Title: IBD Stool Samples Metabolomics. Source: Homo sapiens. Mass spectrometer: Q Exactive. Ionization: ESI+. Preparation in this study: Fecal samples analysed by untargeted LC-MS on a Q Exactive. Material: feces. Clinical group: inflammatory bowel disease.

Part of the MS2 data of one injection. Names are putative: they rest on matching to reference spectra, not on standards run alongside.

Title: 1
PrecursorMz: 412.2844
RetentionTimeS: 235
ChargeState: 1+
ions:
  76.040: 76  # C2H6NO2+
  158.081: 44  # C7H12NO3+
  199.149: 26  # C15H19+
  209.133: 53  # C16H17+
  213.164: 32  # C16H21+ loss of C10H17NO3
  227.143: 35  # C16H19O+ loss of C10H19NO2
  319.242: 63  # C24H31+ loss of C2H7NO3
  337.253: 100  # C24H33O+ loss of C2H5NO2
  338.256: 31
  412.285: 89  # C26H38NO3+ (precursor)
ID: Ion C26H38NO3+, likely [M+H-2H2O]+ of C26H41NO5; structure open. Class: Steroids and steroid derivatives. Estimated probability 0.90.

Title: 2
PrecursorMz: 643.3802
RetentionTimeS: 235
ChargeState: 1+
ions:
  76.040: 19  # C2H6NO2+
  158.081: 11  # C7H12NO3+
  175.149: 7  # C13H19+
  201.164: 13  # C15H21+
  321.258: 11  # C24H33+
  339.268: 18  # C24H35O+
  414.301: 100  # C26H40NO3+
  415.303: 28
  432.311: 24  # C26H42NO4+
  433.315: 8
ID: Ion C32H55N2O11+, likely [M+NH4]+ of C32H51NO11; structure open. Class: Steroids and steroid derivatives. Estimated probability 0.93.
Candidates for C32H51NO11 [M+NH4]+, with the chance of each: Glycochenodeoxycholic acid 3-glucuronide, CC(CCC(=O)NCC(=O)O)C1CCC2C3C(O)CC4CC(OC5OC(C(=O)O)C(O)C(O)C5O)CCC4(C)C3CCC12C: 0.30 | other: 0.70

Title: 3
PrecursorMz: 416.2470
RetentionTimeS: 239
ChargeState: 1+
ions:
  129.055: 9  # C6H9O3+
  184.116: 20  # C10H18NS+
  230.121: 100  # C11H20NO2S+ loss of C10H18O3
  231.125: 11
  242.120: 14
  277.216: 11  # C18H29O2+ loss of C3H9NO3S
  288.127: 27  # C13H22NO4S+ loss of C8H16O
  295.227: 19  # C18H31O3+ loss of C3H7NO2S
  398.236: 12  # C21H36NO4S+ loss of H2O
  416.247: 19  # C21H38NO5S+ (precursor)
ID: C21H38NO5S+ fits the precursor and fragments; [M+H]+ of C21H37NO5S. Structure not assigned.

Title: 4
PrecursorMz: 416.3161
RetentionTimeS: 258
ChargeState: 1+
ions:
  76.040: 100  # C2H6NO2+
  81.070: 14  # C6H9+
  85.065: 16  # C5H9O+
  107.086: 15  # C8H11+
  109.101: 15  # C8H13+
  111.044: 17  # C6H7O2+
  121.101: 14  # C9H13+
  129.055: 15  # C6H9O3+
  135.117: 16  # C10H15+
  323.273: 18  # C24H35+ loss of C2H7NO3
ID: The ion is C26H42NO3+. Class: Steroids and steroid derivatives. Estimated probability 1.00.

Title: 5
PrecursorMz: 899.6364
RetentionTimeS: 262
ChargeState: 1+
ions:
  76.040: 13  # C2H6NO2+
  158.081: 10  # C7H12NO3+
  175.149: 7  # C13H19+
  201.164: 11  # C15H21+
  215.180: 8  # C16H23+
  321.258: 9  # C24H33+
  339.268: 16  # C24H35O+
  414.301: 100  # C26H40NO3+
  415.304: 29
  432.311: 22  # C26H42NO4+
ID: The ion is C52H87N2O10+. Class: Steroids and steroid derivatives. Estimated probability 1.00.
Candidates for C26H43NO5 [2M+H]+, with the chance of each: Glycoursodeoxycholic acid, CC(CCC(=O)NCC(=O)O)C1CCC2C3C(O)CC4CC(O)CCC4(C)C3CCC12C: 0.30 | glycodeoxycholic acid, CC(CCC(=O)NCC(=O)O)C1CCC2C3CCC4CC(O)CCC4(C)C3CC(O)C12C: 0.06 | Glycohyodeoxycholic acid, CC(CCC(=O)NCC(=O)O)C1CCC2C3CC(O)C4CC(O)CCC4(C)C3CCC12C: 0.05 | other: 0.59

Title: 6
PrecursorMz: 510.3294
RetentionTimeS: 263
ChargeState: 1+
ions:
  81.070: 37  # C6H9+
  83.086: 57  # C6H11+
  95.086: 50  # C7H11+
  97.101: 54  # C7H13+
  109.101: 32  # C8H13+
  142.027: 71  # C6H6O4+•
  245.227: 32  # C18H29+
  263.237: 52  # C18H31O+
  281.248: 62  # C18H33O2+
  299.258: 100  # C18H35O3+
ID: Ion C24H48NO10+, likely [M+NH4]+ of C24H44O10; structure open. Estimated probability 0.91.

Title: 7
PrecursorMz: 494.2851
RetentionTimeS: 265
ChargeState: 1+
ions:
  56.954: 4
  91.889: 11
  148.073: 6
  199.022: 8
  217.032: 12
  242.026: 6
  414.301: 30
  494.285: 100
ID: Not annotated.

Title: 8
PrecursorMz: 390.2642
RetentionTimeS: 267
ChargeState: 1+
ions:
  57.070: 7  # C4H9+
  60.081: 6  # C3H10N+
  71.086: 10  # C5H11+
  85.029: 100  # C4H5O2+
  91.054: 5  # C7H7+
  117.070: 5  # C9H9+
  131.086: 5  # C10H11+
  149.024: 62  # C8H5O3+
  331.191: 5  # C20H27O4+ loss of C3H9N
  390.264: 22  # C23H36NO4+ (precursor)
ID: The ion is C23H36NO4+. Class: Fatty Acyls. Estimated probability 0.99.

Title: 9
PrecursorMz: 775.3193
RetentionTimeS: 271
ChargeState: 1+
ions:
  241.134: 5  # C15H17N2O+
  285.160: 2
  298.130: 3
  299.139: 11  # C17H19N2O3+
  300.145: 2
  313.155: 100  # C18H21N2O3+
  314.159: 18
  324.707: 2
  475.171: 3
ID: The ion is C40H47N4O12+. Class: Tetrapyrroles and derivatives. Estimated probability 0.97.

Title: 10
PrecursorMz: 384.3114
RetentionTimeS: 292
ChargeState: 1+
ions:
  60.081: 14  # C3H10N+
  62.060: 10  # C2H8NO+
  69.070: 7  # C5H9+
  84.081: 15  # C5H10N+
  85.029: 100  # C4H5O2+
  129.103: 16
  130.087: 6  # C6H12NO2+
  325.238: 6  # C19H33O4+ loss of C3H9N
  367.337: 7
  384.311: 50  # C22H42NO4+ (precursor)
ID: CAR 15:1, C22H41NO4, [M+H]+; acylcarnitine by its class-specific fragments. Double-bond position and branching are not determined.

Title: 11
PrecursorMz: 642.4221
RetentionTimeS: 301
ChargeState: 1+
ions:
  151.076: 100  # C9H11O2+
  177.091: 14  # C11H13O2+
  191.107: 24  # C12H15O2+
  203.107: 8  # C13H15O2+
  205.123: 19  # C13H17O2+
  217.123: 10  # C14H17O2+
  221.117: 10  # C13H17O3+
  413.343: 9  # C28H45O2+
  431.352: 65  # C28H47O3+
  432.356: 16
ID: Ion C34H60NO10+, likely [M+NH4]+ of C34H56O10; structure open. Estimated probability 0.97.

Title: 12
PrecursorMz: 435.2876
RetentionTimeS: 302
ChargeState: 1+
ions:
  81.070: 14  # C6H9+
  83.086: 10  # C6H11+
  90.977: 12
  95.086: 21  # C7H11+
  96.922: 9
  109.101: 11  # C8H13+
  113.000: 96  # CH6O4P+
  149.024: 10  # C8H5O3+
  169.026: 100  # C4H10O5P+
  187.037: 8  # C4H12O6P+
ID: Ion C22H44O6P+, likely [M+H]+ of C22H43O6P; structure open. Estimated probability 0.94.
Candidates for C22H43O6P [M+H]+, with the chance of each: CCCCCCCCC=CCCCCCCC=COCC(O)COP(=O)(O)OC (in silico): 0.15 | other: 0.85

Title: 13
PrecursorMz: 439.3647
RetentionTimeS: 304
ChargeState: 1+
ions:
  70.066: 32  # C4H8N+
  90.977: 22
  112.087: 19  # C5H10N3+
  115.087: 14  # C5H11N2O+
  116.071: 19  # C5H10NO2+
  158.093: 44  # C6H12N3O2+
  158.964: 10
  175.119: 23  # C6H15N4O2+
  380.316: 11  # C23H42NO3+ loss of CH5N3
  439.365: 100  # C24H47N4O3+ (precursor)
ID: Ion C24H47N4O3+, likely [M+H]+ of C24H46N4O3; structure open. Class: Carboxylic acids and derivatives. Estimated probability 0.95.

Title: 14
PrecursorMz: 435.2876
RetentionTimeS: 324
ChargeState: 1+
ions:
  69.070: 11  # C5H9+
  81.070: 21  # C6H9+
  90.977: 22
  95.086: 12  # C7H11+
  97.101: 9  # C7H13+
  113.000: 100  # CH6O4P+
  169.026: 78  # C4H10O5P+
  187.038: 12  # C4H12O6P+
  220.935: 8
  402.337: 9
ID: Ion C22H44O6P+, likely [M+H]+ of C22H43O6P; structure open. Estimated probability 0.94.
Candidates for C22H43O6P [M+H]+, with the chance of each: CCCCCCCCC=CCCCCCCC=COCC(O)COP(=O)(O)OC (in silico): 0.15 | other: 0.85

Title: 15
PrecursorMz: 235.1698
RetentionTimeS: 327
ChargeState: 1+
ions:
  57.070: 17  # C4H9+ loss of C11H14O2
  78.904: 5
  80.948: 6
  98.919: 6
  126.973: 7
  147.081: 5  # C10H11O+ loss of C5H12O
  179.107: 30  # C11H15O2+ loss of C4H8
  190.989: 6
  203.994: 5
  235.169: 100  # C15H23O2+ (precursor)
ID: Ion C15H23O2+, likely [M+H]+ of C15H22O2; structure open. Estimated probability 0.95.
Candidates for C15H22O2 [M+H]+, with the chance of each: 3,5-Ditert-butyl-4-hydroxybenzaldehyde, CC(C)(C)c1cc(C=O)cc(C(C)(C)C)c1O: 0.33 | 3,5-Di-tert-butylsalicylaldehyde, CC(C)(C)c1cc(C=O)c(O)c(C(C)(C)C)c1: 0.07 | butan-2-yl 4-tert-butylbenzoate, CCC(C)OC(=O)c1ccc(C(C)(C)C)cc1: 0.03 | other: 0.57

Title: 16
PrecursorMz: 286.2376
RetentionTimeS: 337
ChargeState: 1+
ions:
  57.070: 19  # C4H9+
  71.086: 17  # C5H11+
  76.040: 100  # C2H6NO2+
  81.070: 11  # C6H9+
  82.945: 15
  83.086: 10  # C6H11+
  95.086: 20  # C7H11+ loss of C9H21NO3
  97.102: 11  # C7H13+ loss of C9H19NO3
  123.080: 10
  211.206: 10
ID: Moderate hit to Gly-C14:0, CCCCCCCCCCCCCC(=O)NCC(=O)O; C16H31NO3 as [M+H]+. The formula is firmer than the structure. Branching and double-bond position are not determined by this spectrum. Class: Organic acids and derivatives > Carboxylic acids and derivatives.

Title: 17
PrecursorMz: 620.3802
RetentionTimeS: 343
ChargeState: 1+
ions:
  81.070: 28  # C6H9+
  95.086: 22  # C7H11+
  109.102: 20  # C8H13+
  123.117: 14  # C9H15+
  135.117: 13  # C10H15+
  141.019: 12  # C6H5O4+
  151.076: 100  # C9H11O2+
  191.107: 18  # C12H15O2+
  191.180: 20  # C14H23+
  221.117: 22  # C13H17O3+
ID: Ion C34H54NO9+, likely [M+NH4]+ of C34H50O9; structure open. Estimated probability 0.94.

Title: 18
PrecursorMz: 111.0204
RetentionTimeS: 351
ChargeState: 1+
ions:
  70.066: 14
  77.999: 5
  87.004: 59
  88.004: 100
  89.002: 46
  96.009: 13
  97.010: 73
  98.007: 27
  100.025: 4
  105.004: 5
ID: No annotation.

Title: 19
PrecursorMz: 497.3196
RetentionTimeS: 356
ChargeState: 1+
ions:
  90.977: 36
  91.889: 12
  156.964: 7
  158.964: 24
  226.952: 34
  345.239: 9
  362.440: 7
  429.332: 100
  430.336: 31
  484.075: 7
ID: Not annotated.

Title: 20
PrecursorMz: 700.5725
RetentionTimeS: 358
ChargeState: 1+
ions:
  221.753: 3
  252.269: 8  # C17H34N+
  264.269: 100  # C18H34N+
  265.272: 23
  282.279: 11  # C18H36NO+
  358.667: 4
  371.203: 4
  429.332: 13
  430.336: 10
  520.508: 3
ID: Head-group and chain ions give hexosylceramide: HexCer 18:1;O2/16:0, C40H77NO8, [M+H]+.

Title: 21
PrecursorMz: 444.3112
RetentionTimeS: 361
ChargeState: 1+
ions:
  81.070: 8  # C6H9+
  90.977: 9
  95.086: 7  # C7H11+
  136.076: 100  # C8H10NO+
  137.079: 10
  147.044: 8  # C9H7O2+
  165.055: 61  # C9H9O3+
  182.082: 90  # C9H12NO3+
  183.085: 7
  248.848: 5
ID: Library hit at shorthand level: FA 18:2 amide of tyrosine | C27H41NO4 | [M+H]+. Compound class: N-acyl amide.

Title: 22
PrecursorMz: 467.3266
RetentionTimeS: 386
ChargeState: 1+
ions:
  89.060: 10
  91.889: 7
  130.066: 7  # C9H8N+
  146.060: 16  # C9H8NO+
  159.092: 37  # C10H11N2+
  188.071: 100  # C11H10NO2+
  189.075: 11
  205.098: 30  # C11H13N2O2+
  421.322: 4  # C28H41N2O+ loss of CH2O2
  437.205: 5
ID: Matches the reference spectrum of FA 18:2 amide of tryptophan: C29H42N2O3, ion [M+H]+. Belongs to N-acyl amide.

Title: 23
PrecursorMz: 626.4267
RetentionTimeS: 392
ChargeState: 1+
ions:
  57.070: 10  # C4H9+
  81.070: 12  # C6H9+
  89.060: 13
  141.019: 11  # C6H5O4+
  151.076: 100  # C9H11O2+
  177.091: 29  # C11H13O2+
  191.107: 29  # C12H15O2+
  205.123: 32  # C13H17O2+
  415.357: 39  # C28H47O2+
  416.361: 13
ID: Ion C34H60NO9+, likely [M+NH4]+ of C34H56O9; structure open. Class: Prenol lipids. Estimated probability 0.98.

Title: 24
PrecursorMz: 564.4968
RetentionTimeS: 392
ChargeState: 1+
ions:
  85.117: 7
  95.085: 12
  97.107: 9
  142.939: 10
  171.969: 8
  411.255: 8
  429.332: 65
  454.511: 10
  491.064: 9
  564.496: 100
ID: Not annotated.

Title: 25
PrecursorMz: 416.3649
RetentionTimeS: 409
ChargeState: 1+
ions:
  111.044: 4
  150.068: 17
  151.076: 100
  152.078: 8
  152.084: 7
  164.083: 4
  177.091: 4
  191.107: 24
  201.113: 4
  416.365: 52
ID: No confident match or formula.

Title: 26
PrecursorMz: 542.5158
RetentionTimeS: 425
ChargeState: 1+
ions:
  60.045: 39  # C2H6NO+
  67.055: 23  # C5H7+
  81.070: 33  # C6H9+
  95.086: 38  # C7H11+
  97.101: 23  # C7H13+
  252.269: 61  # C17H34N+
  270.279: 79  # C17H36NO+
  506.496: 24  # C33H64NO2+ loss of 2 H2O
  524.505: 100  # C33H66NO3+ loss of H2O
  525.509: 30
ID: Ion C33H68NO4+, likely [M+H]+ of C33H67NO4; structure open. Class: Sphingolipids. Estimated probability 0.96.

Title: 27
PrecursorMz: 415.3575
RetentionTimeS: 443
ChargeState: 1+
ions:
  57.070: 5  # C4H9+
  109.101: 6  # C8H13+
  119.086: 18  # C9H11+
  150.068: 9
  151.076: 100  # C9H11O2+
  152.079: 7
  177.091: 22  # C11H13O2+
  191.107: 25  # C12H15O2+
  205.123: 10  # C13H17O2+
  397.348: 8  # C28H45O+ loss of H2O
ID: Tentative composition C28H47O2+. Estimated probability 0.58.

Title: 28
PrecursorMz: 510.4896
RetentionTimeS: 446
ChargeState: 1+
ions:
  81.070: 11  # C6H9+
  142.939: 72
  236.237: 100  # C16H30N+
  237.241: 18
  242.248: 16  # C15H32NO+
  252.269: 16  # C17H34N+
  264.269: 72  # C18H34N+
  265.272: 16
  270.280: 17  # C17H36NO+
  494.493: 20
ID: Lipid: Cer 32:1;O2 (C32H63NO3, [M+H]+).

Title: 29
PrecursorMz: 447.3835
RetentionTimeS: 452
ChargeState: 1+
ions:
  57.070: 6  # C4H9+
  81.070: 6  # C6H9+
  107.086: 5  # C8H11+
  135.081: 36  # C9H11O+
  163.076: 23  # C10H11O2+
  165.091: 100  # C10H13O2+
  166.095: 10
  429.373: 19  # C29H49O2+ loss of H2O
  430.376: 7
  447.382: 9  # C29H51O3+ (precursor)
ID: The ion is C29H51O3+. Class: Prenol lipids. Estimated probability 1.00.

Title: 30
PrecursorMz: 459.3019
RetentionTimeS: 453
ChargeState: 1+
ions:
  57.070: 23  # C4H9+
  119.086: 5  # C9H11+
  235.052: 50  # C12H12O3P+
  236.056: 8
  291.115: 67  # C16H20O3P+ loss of C12H24
  292.118: 10
  347.177: 100  # C20H28O3P+ loss of C8H16
  348.181: 24
  403.240: 15  # C24H36O3P+ loss of C4H8
  404.244: 5
ID: Ion C28H44O3P+, likely [M+H]+ of C28H43O3P; structure open. Class: Benzene and substituted derivatives. Estimated probability 0.90.
Candidates for C28H43O3P [M+H]+, with the chance of each: bis(2,4-ditert-butylphenyl) hydrogen phosphite, CC(C)(C)c1ccc(OP(O)Oc2ccc(C(C)(C)C)cc2C(C)(C)C)c(C(C)(C)C)c1: 0.49 | bis(3,5-ditert-butylphenyl) hydrogen phosphite, CC(C)(C)c1cc(OP(O)Oc2cc(C(C)(C)C)cc(C(C)(C)C)c2)cc(C(C)(C)C)c1: 0.03 | bis(3,4-ditert-butylphenyl) hydrogen phosphite, CC(C)(C)c1ccc(OP(O)Oc2ccc(C(C)(C)C)c(C(C)(C)C)c2)cc1C(C)(C)C: 0.03 | other: 0.45

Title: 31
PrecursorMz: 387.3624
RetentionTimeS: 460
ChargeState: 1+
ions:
  71.086: 43  # C5H11+
  81.070: 69  # C6H9+
  95.086: 97  # C7H11+
  109.101: 73  # C8H13+
  121.101: 50  # C9H13+
  135.117: 92  # C10H15+
  147.117: 84  # C11H15+
  149.133: 43  # C11H17+
  161.133: 69  # C12H17+
  369.352: 100  # C27H45+ loss of H2O
ID: Ion C27H47O+, likely [M+H]+ of C27H46O; structure open. Class: Steroids and steroid derivatives. Estimated probability 0.96.
Candidates for C27H46O [M+H]+, with the chance of each: Cholestan-3-One, CC(C)CCCC(C)C1CCC2C3CCC4CC(=O)CCC4(C)C3CCC12C: 0.30 | CC(C)CCCC(C)C1CCC2C3CCC4CC(O)CCC45CC35CCC12C: 0.05 | other: 0.65

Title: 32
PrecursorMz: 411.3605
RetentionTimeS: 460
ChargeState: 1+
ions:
  69.070: 38  # C5H9+
  81.070: 36  # C6H9+
  83.086: 90  # C6H11+
  95.086: 44  # C7H11+
  97.065: 32  # C6H9O+
  109.101: 42  # C8H13+
  135.117: 30  # C10H15+
  149.133: 29  # C11H17+
  161.133: 32  # C12H17+
  411.362: 100  # C29H47O+ (precursor)
ID: The ion is C29H47O+. Class: Steroids and steroid derivatives. Estimated probability 1.00.
Candidates for C29H46O [M+H]+, with the chance of each: 7-dehydroporiferasterol, CCC(C=CC(C)C1CCC2C3=CC=C4CC(O)CCC4(C)C3CCC21C)C(C)C: 0.11 | other: 0.89

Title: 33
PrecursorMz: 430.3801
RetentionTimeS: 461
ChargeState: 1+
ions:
  57.070: 5
  71.086: 3
  163.112: 4  # C11H15O+
  164.083: 34
  165.091: 100  # C10H13O2+
  166.094: 11
  177.091: 3
  191.107: 3
  205.123: 11  # C13H17O2+
  430.381: 46  # C29H50O2+ (precursor)
ID: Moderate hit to alpha-Tocopherol, c1(C)c(O)c(C)c(C)c2c1CCC(C)(CCCC(C)CCCC(C)CCCC(C)C)O2; C29H50O2 as [M]+. The formula is firmer than the structure. Chain isomers are possible. (Lipids and lipid-like molecules / Prenol lipids)

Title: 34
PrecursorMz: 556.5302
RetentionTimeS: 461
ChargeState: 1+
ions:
  60.045: 62  # C2H6NO+
  81.070: 37  # C6H9+
  83.086: 29  # C6H11+
  95.086: 39  # C7H11+
  252.269: 39  # C17H34N+
  266.284: 34  # C18H36N+
  270.279: 55  # C17H36NO+
  284.295: 48  # C18H38NO+
  538.521: 100  # C34H68NO3+ loss of H2O
  539.524: 39
ID: Ion C34H70NO4+, likely [M+H]+ of C34H69NO4; structure open. Class: Sphingolipids. Estimated probability 0.96.

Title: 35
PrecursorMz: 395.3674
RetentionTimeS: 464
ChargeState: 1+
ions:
  69.070: 51  # C5H9+
  81.070: 72  # C6H9+
  95.086: 96  # C7H11+
  107.086: 51  # C8H11+
  109.101: 100  # C8H13+
  121.101: 57  # C9H13+
  123.117: 50  # C9H15+
  135.117: 74  # C10H15+
  149.133: 55  # C11H17+
  395.368: 78  # C29H47+ (precursor)
ID: The ion is C29H47+. Class: Steroids and steroid derivatives. Estimated probability 0.99.

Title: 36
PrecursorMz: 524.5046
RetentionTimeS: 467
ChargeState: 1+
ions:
  81.070: 4  # C6H9+
  82.065: 5  # C5H8N+
  91.890: 5
  250.253: 23  # C17H32N+
  252.269: 7  # C17H34N+
  264.269: 100  # C18H34N+
  265.273: 18
  268.264: 5  # C17H34NO+
  282.280: 9  # C18H36NO+
  506.494: 4  # C33H64NO2+ loss of H2O
ID: ceramide; Cer 18:1;O2/15:0; C33H65NO3; [M+H]+.

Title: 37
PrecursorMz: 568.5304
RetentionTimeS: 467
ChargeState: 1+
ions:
  81.070: 9  # C6H9+
  95.086: 11  # C7H11+
  121.102: 6  # C9H13+
  252.269: 22  # C17H34N+
  264.269: 100  # C18H34N+
  265.272: 25
  282.279: 12  # C18H36NO+
  510.489: 5  # C32H64NO3+ loss of C3H6O
  532.510: 5  # C35H66NO2+ loss of 2 H2O
  550.521: 7  # C35H68NO3+ loss of H2O
ID: Ion C35H70NO4+, likely [M+H]+ of C35H69NO4; structure open. Class: Sphingolipids. Estimated probability 0.93.
Candidates for C35H69NO4 [M+H]+, with the chance of each: CCCCCCCCCCCCCC=CC(O)C(CO)NC(=O)CCCCCCCCCCCCCCCOC: 0.18 | other: 0.82

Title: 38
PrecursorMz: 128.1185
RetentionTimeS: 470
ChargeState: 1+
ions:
  59.061: 8
  60.045: 2
  70.065: 25  # C4H8N+ loss of C2H6N2
  83.061: 3  # C4H7N2+ loss of C2H7N
  84.081: 4  # C5H10N+ loss of CH4N2
  85.076: 11
  97.076: 3  # C5H9N2+ loss of CH5N
  111.092: 100  # C6H11N2+ loss of NH3
  112.095: 7
  128.118: 18  # C6H14N3+ (precursor)
ID: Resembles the [M+H]+ spectrum of 1-Methylhistamine (Cn1cnc(CCN)c1, m/z 126.1026); the precursor differs by +H2. That gives C6H13N3 ([M+H]+). The link is tentative.
